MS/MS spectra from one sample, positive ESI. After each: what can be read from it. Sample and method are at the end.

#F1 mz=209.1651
strong (>30%): 209.165 [precursor]
medium (5-30%): 167.118 [C9H15N2O+ (loss of C3H6)] 94.029 [C5H4NO+]
weak (<5%): 139.087 [C7H11N2O+ (loss of C5H10)] 96.081 [C6H10N+] 86.097 [C5H12N+] 81.070 [C6H9+] 133.102 [C10H13+ (loss of C2H8N2O)] 151.076 153.102 [C8H13N2O+ (loss of C4H8)] 107.086 [C8H11+] 142.123 [C8H16NO+ (loss of C4H5N)] 111.092 [C6H11N2+ (loss of C6H10O)] 135.117 [C10H15+ (loss of C2H6N2O)] 178.123 [C11H16NO+ (loss of CH5N)] 150.128 [C10H16N+ (loss of C2H5NO)] 123.080 [C8H11O+ (loss of C4H10N2)] 192.140 166.109 139.112 [C9H15O+ (loss of C3H6N2)] 145.010 59.050 [C3H7O+]
Result: Ion C12H21N2O+, likely [M+H]+ of C12H20N2O; structure open. (p = 0.71). tR 4.0 min.

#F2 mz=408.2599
strong (>30%): 97.065 [C6H9O+] 99.044 [C5H7O2+] 101.060 [C5H9O2+] 113.060 [C6H9O2+] 115.075 [C6H11O2+] 123.081 [C8H11O+]
medium (5-30%): 59.050 [C3H7O+] 55.055 [C4H7+] 95.086 [C7H11+] 109.065 [C7H9O+] 57.034 [C3H5O+] 111.081 [C7H11O+] 69.070 [C5H9+] 73.065 [C4H9O+] 67.055 [C5H7+] 137.096 [C9H13O+] 109.101 [C8H13+] 70.066 125.097 [C8H13O+] 95.049 [C6H7O+] 169.086 [C9H13O3+] 79.054 [C6H7+]
Result: Ion C19H38NO8+, likely [M+NH4]+ of C19H34O8; structure open. (p = 0.94). tR 4.0 min.

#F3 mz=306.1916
strong (>30%): 113.060 [C6H9O2+] 97.065 [C6H9O+]
medium (5-30%): 67.055 [C5H7+] 111.081 [C7H11O+] 101.060 [C5H9O2+] 69.070 [C5H9+] 109.065 [C7H9O+] 71.050 [C4H7O+] 81.070 [C6H9+] 123.081 [C8H11O+] 55.055 [C4H7+] 95.086 [C7H11+] 70.065 59.050 [C3H7O+] 72.893 107.967 96.013
weak (<5%): 56.067
Result: Ion C14H28NO6+, likely [M+NH4]+ of C14H24O6; structure open. (p = 0.95). tR 4.0 min.

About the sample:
Organism or sample type: Homo sapiens
Mass spectrometer: Q Exactive
Study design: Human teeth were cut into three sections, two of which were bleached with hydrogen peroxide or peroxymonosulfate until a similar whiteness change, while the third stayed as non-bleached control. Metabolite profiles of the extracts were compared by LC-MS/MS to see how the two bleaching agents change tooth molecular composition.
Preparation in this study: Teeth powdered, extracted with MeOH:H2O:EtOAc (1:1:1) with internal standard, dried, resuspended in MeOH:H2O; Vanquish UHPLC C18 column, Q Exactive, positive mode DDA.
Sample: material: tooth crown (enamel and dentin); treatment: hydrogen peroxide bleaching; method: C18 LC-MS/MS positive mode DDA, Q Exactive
Study: phase 3 300 human teeth samples
Accession: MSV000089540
